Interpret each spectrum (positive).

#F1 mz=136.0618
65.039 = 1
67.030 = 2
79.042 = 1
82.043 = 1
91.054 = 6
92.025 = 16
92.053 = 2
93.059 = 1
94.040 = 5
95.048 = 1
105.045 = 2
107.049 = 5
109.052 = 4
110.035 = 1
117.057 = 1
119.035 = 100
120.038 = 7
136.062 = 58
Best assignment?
[M+H]+ of Adenine (C5H5N5); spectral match. Nc1ncnc2[nH]cnc12. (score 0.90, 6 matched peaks). It comes off at 22 s.
Annotated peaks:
136.062: C5H6N5+ (precursor)
119.035: C5H3N4+ (loss of NH3)
109.052: C4H5N4+ (loss of HCN)
94.040: C4H4N3+ (loss of CH2N2)
92.025: C4H2N3+ (loss of CH4N2)
67.030: C3H3N2+ (loss of C2H3N3)

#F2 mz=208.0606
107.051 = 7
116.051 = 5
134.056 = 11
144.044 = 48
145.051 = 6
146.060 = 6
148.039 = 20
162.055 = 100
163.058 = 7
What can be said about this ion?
C10H10NO4+; most likely C10H9NO4 as [M+H]+. No structure assigned. Class: Indoles and derivatives. Estimated probability 0.99. It comes off at 46 s.
Chance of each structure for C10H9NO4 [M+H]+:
2-(7-hydroxy-2-oxo-1,3-dihydroindol-3-yl)acetic acid, O=C(O)CC1C(=O)Nc2c(O)cccc21 (14%)
2-(6-hydroxy-2-oxo-1,3-dihydroindol-3-yl)acetic acid, O=C(O)CC1C(=O)Nc2cc(O)ccc21 (5%)
2-(5-hydroxy-2-oxo-1,3-dihydroindol-3-yl)acetic acid, O=C(O)CC1C(=O)Nc2ccc(O)cc21 (in silico) (3%)
other (78%)
Annotated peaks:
162.055: C9H8NO2+ (loss of CH2O2)
148.039: C8H6NO2+ (loss of C2H4O2)
146.060: C9H8NO+ (loss of CH2O3)
144.044: C9H6NO+ (loss of CH2O2 + H2O)

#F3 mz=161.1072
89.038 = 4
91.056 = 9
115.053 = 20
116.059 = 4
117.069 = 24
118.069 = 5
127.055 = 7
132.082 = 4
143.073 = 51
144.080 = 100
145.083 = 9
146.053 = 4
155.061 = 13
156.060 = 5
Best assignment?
The ion is C10H13N2+. Class: Indoles and derivatives. Estimated probability 1.00. It comes off at 74 s.
Annotated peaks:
144.080: C10H10N+ (loss of NH3)
143.073: C10H9N+•
117.069: C9H9+ (loss of CH4N2)
115.053: C9H7+ (loss of CH6N2)

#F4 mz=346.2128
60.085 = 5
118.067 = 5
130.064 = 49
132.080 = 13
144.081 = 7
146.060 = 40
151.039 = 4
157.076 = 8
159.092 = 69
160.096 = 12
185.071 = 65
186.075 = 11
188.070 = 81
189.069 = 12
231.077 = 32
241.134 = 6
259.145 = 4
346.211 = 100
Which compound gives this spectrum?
C19H28N3O3+; most likely C19H27N3O3 as [M+H]+. No structure assigned. Estimated probability 0.82. It comes off at 213 s.
Annotated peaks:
346.211: C19H28N3O3+ (precursor)
259.145: C15H19N2O2+ (loss of C4H9NO)
241.134: C15H17N2O+ (loss of C4H11NO2)
231.077: C12H11N2O3+ (loss of C7H17N)
189.069: C15H9+ (loss of C4H19N3O3)
188.070: C11H10NO2+ (loss of C8H18N2O)
185.071: C11H9N2O+ (loss of C8H19NO2)
159.092: C10H11N2+ (loss of C9H17NO3)
157.076: C10H9N2+ (loss of C9H19NO3)
151.039: C8H7O3+ (loss of C11H21N3)
146.060: C9H8NO+
144.081: C10H10N+
132.080: C9H10N+
130.064: C9H8N+

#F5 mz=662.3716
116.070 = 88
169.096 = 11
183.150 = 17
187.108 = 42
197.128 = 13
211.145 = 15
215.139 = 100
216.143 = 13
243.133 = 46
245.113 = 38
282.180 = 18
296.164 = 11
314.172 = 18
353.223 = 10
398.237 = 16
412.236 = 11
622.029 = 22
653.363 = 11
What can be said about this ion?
Unknown. It comes off at 223 s.

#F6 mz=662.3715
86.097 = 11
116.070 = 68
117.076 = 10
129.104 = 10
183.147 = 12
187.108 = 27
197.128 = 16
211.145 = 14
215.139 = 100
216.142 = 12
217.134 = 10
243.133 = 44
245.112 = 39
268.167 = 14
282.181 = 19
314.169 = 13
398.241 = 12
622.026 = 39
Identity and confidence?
Unknown. It comes off at 224 s.

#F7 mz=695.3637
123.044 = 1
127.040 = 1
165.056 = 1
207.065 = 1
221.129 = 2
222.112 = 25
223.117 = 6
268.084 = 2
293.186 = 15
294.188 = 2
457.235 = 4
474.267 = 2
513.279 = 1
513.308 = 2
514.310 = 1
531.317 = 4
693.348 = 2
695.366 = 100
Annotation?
C37H51N4O9+; most likely C37H50N4O9 as [M+H]+. No structure assigned. Class: Phenols. Estimated probability 0.98. It comes off at 225 s.
Chance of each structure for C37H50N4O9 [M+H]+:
NCCCN(CCCCN(CCCNC(=O)CCc1ccc(O)c(O)c1)C(=O)CCc1ccc(O)c(O)c1)C(=O)CCc1ccc(O)c(O)c1 (19%)
O=C(CCc1ccc(O)c(O)c1)NCCCNCCCCN(CCCNC(=O)CCc1ccc(O)c(O)c1)C(=O)CCc1ccc(O)c(O)c1 (in silico) (19%)
other (62%)
Annotated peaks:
695.366: C37H51N4O9+ (precursor)
531.317: C28H43N4O6+ (loss of C9H8O3)
514.310: C25H44N3O8+ (loss of C12H7NO)
293.186: C16H25N2O3+
222.112: C12H16NO3+
221.129: C12H17N2O2+
207.065: C11H11O4+

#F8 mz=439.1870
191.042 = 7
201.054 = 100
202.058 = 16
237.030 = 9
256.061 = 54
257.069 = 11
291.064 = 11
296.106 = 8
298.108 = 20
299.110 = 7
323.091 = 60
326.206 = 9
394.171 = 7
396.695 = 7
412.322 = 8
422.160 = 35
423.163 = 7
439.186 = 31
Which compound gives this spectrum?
The ion is C24H27N2O6+. Estimated probability 0.94. It comes off at 227 s.
Annotated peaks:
439.186: C24H27N2O6+ (precursor)
422.160: C24H24NO6+ (loss of NH3)
323.091: C19H15O5+ (loss of C5H12N2O)
298.108: C17H16NO4+ (loss of C7H11NO2)
296.106: C21H14NO+ (loss of C3H13NO5)
291.064: C18H11O4+ (loss of C6H16N2O2)
257.069: C14H11NO4+•
256.061: C14H10NO4+ (loss of C10H17NO2)
201.054: C12H9O3+

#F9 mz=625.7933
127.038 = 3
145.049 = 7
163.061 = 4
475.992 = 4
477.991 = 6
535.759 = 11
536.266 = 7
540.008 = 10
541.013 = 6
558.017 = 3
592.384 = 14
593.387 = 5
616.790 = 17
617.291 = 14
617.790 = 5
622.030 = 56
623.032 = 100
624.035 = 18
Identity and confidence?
Unknown. It comes off at 228 s.

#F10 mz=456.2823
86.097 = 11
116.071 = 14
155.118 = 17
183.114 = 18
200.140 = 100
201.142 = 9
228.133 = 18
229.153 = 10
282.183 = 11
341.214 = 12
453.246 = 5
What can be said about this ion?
C21H38N5O6+; most likely C21H37N5O6 as [M+H]+. No structure assigned. Estimated probability 0.99. It comes off at 233 s.
Chance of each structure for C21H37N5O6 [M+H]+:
CC(C)CC(NC(=O)C(N)CC(N)=O)C(=O)NC(CC(C)C)C(=O)N1CCCC1C(=O)O (in silico) (5%)
CCC(C)C(NC(=O)C(N)CC(N)=O)C(=O)NC(CC(C)C)C(=O)N1CCCC1C(=O)O (in silico) (4%)
CCC(C)C(NC(=O)C(CC(C)C)NC(=O)C(N)CC(N)=O)C(=O)N1CCCC1C(=O)O (in silico) (3%)
other (88%)
Annotated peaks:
282.183: C16H26O4+•
228.133: C10H18N3O3+
200.140: C9H18N3O2+
155.118: C8H15N2O+
116.071: C5H10NO2+
86.097: C5H12N+

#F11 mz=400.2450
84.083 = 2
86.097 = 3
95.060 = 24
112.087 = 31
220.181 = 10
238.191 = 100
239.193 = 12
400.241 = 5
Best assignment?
C19H34N3O6+; most likely C19H33N3O6 as [M+H]+. No structure assigned. Estimated probability 0.93. It comes off at 236 s.
Chance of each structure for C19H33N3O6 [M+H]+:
CCCCCCCC(=O)NCCc1cncn1C1OC(CO)C(O)C(O)C1O (in silico) (18%)
other (82%)
Annotated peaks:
400.241: C19H34N3O6+ (precursor)
238.191: C13H24N3O+ (loss of C6H10O5)
220.181: C13H22N3+ (loss of C6H12O6)
112.087: C5H10N3+
95.060: C5H7N2+

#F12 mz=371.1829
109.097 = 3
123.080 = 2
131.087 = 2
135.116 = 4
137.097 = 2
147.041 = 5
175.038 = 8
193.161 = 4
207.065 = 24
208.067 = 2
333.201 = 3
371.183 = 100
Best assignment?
The ion is C20H28NaO5+. Another ion of the same compound would help confirm this. Estimated probability 0.94. It comes off at 246 s.
Annotated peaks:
371.183: C20H28NaO5+ (precursor)
207.065: C11H11O4+ (loss of C9H17NaO)
175.038: C10H7O3+ (loss of C10H21NaO2)
147.041: C7H8NaO2+
137.097: C9H13O+
135.116: C10H15+
123.080: C8H11O+

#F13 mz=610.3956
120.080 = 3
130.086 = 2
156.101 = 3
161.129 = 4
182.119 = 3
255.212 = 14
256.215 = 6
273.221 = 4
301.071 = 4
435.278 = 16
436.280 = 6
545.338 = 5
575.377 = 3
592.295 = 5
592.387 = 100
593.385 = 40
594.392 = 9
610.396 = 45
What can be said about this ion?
C33H56NO9+; most likely C33H55NO9 as [M+H]+. No structure assigned. Class: Steroids and steroid derivatives. Estimated probability 0.93. It comes off at 248 s.
Chance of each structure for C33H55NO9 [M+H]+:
CC1C2C(CC3C4CCC5CC(OC6OC(CO)C(O)C(O)C6O)CCC5(C)C4CCC32C)OC12NCC(CO)CC2O (in silico) (18%)
other (82%)
Annotated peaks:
610.396: C33H56NO9+ (precursor)
592.387: C33H54NO8+ (loss of H2O)
301.071: C16H13O6+
255.212: C19H27+

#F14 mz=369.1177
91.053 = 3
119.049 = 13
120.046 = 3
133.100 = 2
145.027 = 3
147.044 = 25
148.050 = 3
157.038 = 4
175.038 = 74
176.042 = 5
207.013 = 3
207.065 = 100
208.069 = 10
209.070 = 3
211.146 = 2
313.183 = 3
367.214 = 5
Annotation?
The ion is C17H21O9+. Class: Cinnamic acids and derivatives. Estimated probability 1.00. It comes off at 249 s.
Annotated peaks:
207.065: C11H11O4+ (loss of C6H10O5)
175.038: C10H7O3+ (loss of C7H14O6)
147.044: C9H7O2+
119.049: C8H7O+

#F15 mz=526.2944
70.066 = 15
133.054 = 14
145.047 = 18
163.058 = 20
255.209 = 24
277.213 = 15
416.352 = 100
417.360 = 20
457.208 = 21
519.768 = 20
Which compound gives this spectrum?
Not annotated. It comes off at 275 s.

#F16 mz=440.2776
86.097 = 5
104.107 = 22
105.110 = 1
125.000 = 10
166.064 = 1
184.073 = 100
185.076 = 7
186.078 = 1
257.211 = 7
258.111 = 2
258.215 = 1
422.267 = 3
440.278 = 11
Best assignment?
Lipid: LPC 12:0 (C20H42NO7P, [M+H]+). It comes off at 350 s.
Annotated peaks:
440.278: C20H43NO7P+ (precursor)
257.211: C15H29O3+ (loss of C5H14NO4P)
184.073: C5H15NO4P+
125.000: C2H6O4P+
104.107: C5H14NO+
86.097: C5H12N+

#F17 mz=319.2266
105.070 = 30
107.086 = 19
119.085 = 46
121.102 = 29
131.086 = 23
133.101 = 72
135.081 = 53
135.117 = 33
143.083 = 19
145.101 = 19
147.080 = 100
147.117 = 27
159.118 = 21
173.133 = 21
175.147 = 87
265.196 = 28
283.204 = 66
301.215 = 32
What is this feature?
The ion is C20H31O3+. Estimated probability 1.00. It comes off at 352 s.
Annotated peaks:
301.215: C20H29O2+ (loss of H2O)
283.204: C20H27O+ (loss of 2 H2O)
265.196: C20H25+ (loss of 3 H2O)
175.147: C13H19+ (loss of C7H12O3)
173.133: C13H17+ (loss of C7H14O3)
147.117: C11H15+ (loss of C9H16O3)
147.080: C10H11O+ (loss of C10H20O2)
145.101: C11H13+ (loss of C9H18O3)
135.117: C10H15+ (loss of C10H16O3)
135.081: C9H11O+ (loss of C11H20O2)
133.101: C10H13+ (loss of C10H18O3)
131.086: C10H11+ (loss of C10H20O3)
121.102: C9H13+ (loss of C11H18O3)
119.085: C9H11+
107.086: C8H11+
105.070: C8H9+

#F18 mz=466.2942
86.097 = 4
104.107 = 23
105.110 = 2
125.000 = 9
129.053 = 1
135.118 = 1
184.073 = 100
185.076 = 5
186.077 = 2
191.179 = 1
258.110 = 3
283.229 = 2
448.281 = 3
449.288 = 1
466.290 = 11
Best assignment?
Fragments are those of a lysophosphatidylcholine. Mass fits LPC 14:1, C22H44NO7P, as [M+H]+. It comes off at 366 s.
Annotated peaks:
466.290: C22H45NO7P+ (precursor)
184.073: C5H15NO4P+
125.000: C2H6O4P+
104.107: C5H14NO+
86.097: C5H12N+

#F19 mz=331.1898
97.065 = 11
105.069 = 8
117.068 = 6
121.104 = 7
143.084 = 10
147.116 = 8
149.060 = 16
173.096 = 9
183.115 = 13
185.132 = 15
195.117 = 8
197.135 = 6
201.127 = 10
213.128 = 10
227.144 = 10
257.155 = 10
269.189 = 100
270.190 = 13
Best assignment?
The ion is C20H27O4+. Estimated probability 0.97. It comes off at 371 s.
Annotated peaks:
269.189: C19H25O+ (loss of CH2O3)
257.155: C17H21O2+ (loss of C3H6O2)
227.144: C16H19O+ (loss of C4H8O3)
213.128: C15H17O+ (loss of C5H10O3)
201.127: C14H17O+ (loss of C6H10O3)
195.117: C15H15+ (loss of C5H12O4)
185.132: C14H17+ (loss of C6H10O4)
173.096: C12H13O+ (loss of C8H14O3)
149.060: C9H9O2+ (loss of C11H18O2)
147.116: C11H15+ (loss of C9H12O4)
105.069: C8H9+
97.065: C6H9O+

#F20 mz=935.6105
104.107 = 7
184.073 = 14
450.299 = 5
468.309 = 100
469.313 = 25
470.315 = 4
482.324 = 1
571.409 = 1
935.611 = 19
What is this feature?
The ion is C44H93N2O14P2+. Class: Glycerophospholipids. Estimated probability 0.98. It comes off at 385 s.
Annotated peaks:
935.611: C44H93N2O14P2+ (precursor)
184.073: C5H15NO4P+
104.107: C5H14NO+

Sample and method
Source given for the study: food metagenome
Instrument: maXis
This injection: method: C18 reverse phase, positive ESI, maXis Impact HD; material: food; extract: ethanol-water
Data set: GFOP - Food - Plate1-26;28
